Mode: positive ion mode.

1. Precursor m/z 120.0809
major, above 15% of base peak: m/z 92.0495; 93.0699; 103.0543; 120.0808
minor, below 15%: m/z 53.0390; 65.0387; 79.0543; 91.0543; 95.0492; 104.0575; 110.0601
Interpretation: Ion formula C8H10N+; adduct and structure open. Observed at 167 s.
Annotated peaks: m/z 65.0387 C5H5+ (C3H5N lost); m/z 79.0543 C6H7+ (C2H3N lost); m/z 91.0543 C7H7+ (CH3N lost); m/z 92.0495 C6H6N+ (C2H4 lost); m/z 93.0699 C7H9+ (HCN lost); m/z 103.0543 C8H7+ (NH3 lost); m/z 120.0808 C8H10N+ (precursor)

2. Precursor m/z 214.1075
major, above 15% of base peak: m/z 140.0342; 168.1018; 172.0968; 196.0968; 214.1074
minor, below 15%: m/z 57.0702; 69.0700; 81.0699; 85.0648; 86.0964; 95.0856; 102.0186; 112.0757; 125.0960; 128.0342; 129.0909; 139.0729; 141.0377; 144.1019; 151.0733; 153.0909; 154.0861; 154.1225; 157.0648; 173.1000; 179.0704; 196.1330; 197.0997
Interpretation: C10H16NO4+; most likely C10H15NO4 as [M+H]+. No structure assigned. Observed at 168 s.
Annotated peaks: m/z 57.0702 C4H9+; m/z 69.0700 C5H9+; m/z 85.0648 C5H9O+; m/z 86.0964 C5H12N+; m/z 112.0757 C6H10NO+; m/z 128.0342 C5H6NO3+ (C5H10O lost); m/z 140.0342 C6H6NO3+ (C4H10O lost); m/z 154.0861 C8H12NO2+ (C2H4O2 lost); m/z 168.1018 C9H14NO2+ (CH2O2 lost); m/z 172.0968 C8H14NO3+ (C2H2O lost); m/z 196.0968 C10H14NO3+ (H2O lost); m/z 214.1074 C10H16NO4+ (precursor)

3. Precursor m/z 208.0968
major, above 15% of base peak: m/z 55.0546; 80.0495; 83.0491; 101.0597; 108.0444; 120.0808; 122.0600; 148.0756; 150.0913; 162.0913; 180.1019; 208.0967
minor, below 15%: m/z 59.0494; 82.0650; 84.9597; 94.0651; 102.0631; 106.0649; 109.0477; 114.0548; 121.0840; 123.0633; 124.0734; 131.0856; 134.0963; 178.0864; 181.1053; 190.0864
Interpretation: Ion formula C11H14NO3+; adduct and structure open. Observed at 166 s.
Chance of each structure: 5-[2-formyl-5-(hydroxymethyl)pyrrol-1-yl]pentanoic acid, O=Cc1ccc(CO)n1CCCCC(=O)O as [M+H-H2O]+ (in silico) 0.06; CC(C)C1C(=O)OCc2ccc(C=O)n21 as [M+H]+ 0.06; CC(CC(=O)O)Cn1c(C=O)ccc1CO as [M+H-H2O]+ (in silico) 0.03; none of these 0.85
Annotated peaks: m/z 55.0546 C4H7+; m/z 59.0494 C3H7O+; m/z 80.0495 C5H6N+; m/z 83.0491 C5H7O+; m/z 94.0651 C6H8N+; m/z 101.0597 C5H9O2+; m/z 108.0444 C6H6NO+; m/z 120.0808 C8H10N+ (C3H4O3 lost); m/z 122.0600 C7H8NO+ (C4H6O2 lost); m/z 134.0963 C9H12N+ (C2H2O3 lost); m/z 148.0756 C9H10NO+ (C2H4O2 lost); m/z 150.0913 C9H12NO+ (C2H2O2 lost); m/z 162.0913 C10H12NO+ (CH2O2 lost); m/z 180.1019 C10H14NO2+ (CO lost); m/z 208.0967 C11H14NO3+ (precursor)

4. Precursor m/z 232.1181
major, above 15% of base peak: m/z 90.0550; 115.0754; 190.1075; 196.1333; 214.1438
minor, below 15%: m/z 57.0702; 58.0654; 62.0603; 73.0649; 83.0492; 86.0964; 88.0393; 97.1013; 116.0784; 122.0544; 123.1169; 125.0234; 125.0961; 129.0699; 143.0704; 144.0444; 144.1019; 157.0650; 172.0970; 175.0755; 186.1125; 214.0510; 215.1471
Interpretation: C10H18NO5+; most likely C10H17NO5 as [M+H]+. No structure assigned. Likely class: Carboxylic acids and derivatives. Observed at 167 s.
Annotated peaks: m/z 62.0603 C2H8NO+; m/z 73.0649 C4H9O+; m/z 83.0492 C5H7O+; m/z 86.0964 C5H12N+; m/z 88.0393 C3H6NO2+; m/z 90.0550 C3H8NO2+; m/z 115.0754 C6H11O2+; m/z 125.0234 C6H5O3+; m/z 143.0704 C7H11O3+ (C3H7NO2 lost); m/z 144.1019 C7H14NO2+ (C3H4O3 lost); m/z 172.0970 C8H14NO3+ (C2H4O2 lost); m/z 186.1125 C9H16NO3+ (CH2O2 lost); m/z 190.1075 C8H16NO4+ (C2H2O lost)

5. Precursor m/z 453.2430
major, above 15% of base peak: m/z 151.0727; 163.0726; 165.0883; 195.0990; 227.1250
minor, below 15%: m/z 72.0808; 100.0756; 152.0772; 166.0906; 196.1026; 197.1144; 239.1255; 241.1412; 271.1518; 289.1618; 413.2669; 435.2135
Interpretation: Unassigned. Observed at 167 s.

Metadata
Sample origin: Alternaria
MS platform: Q Exactive
Sample: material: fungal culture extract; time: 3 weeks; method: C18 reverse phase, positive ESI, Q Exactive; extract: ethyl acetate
Dataset: Chemical and Genetic Fungal Diversity
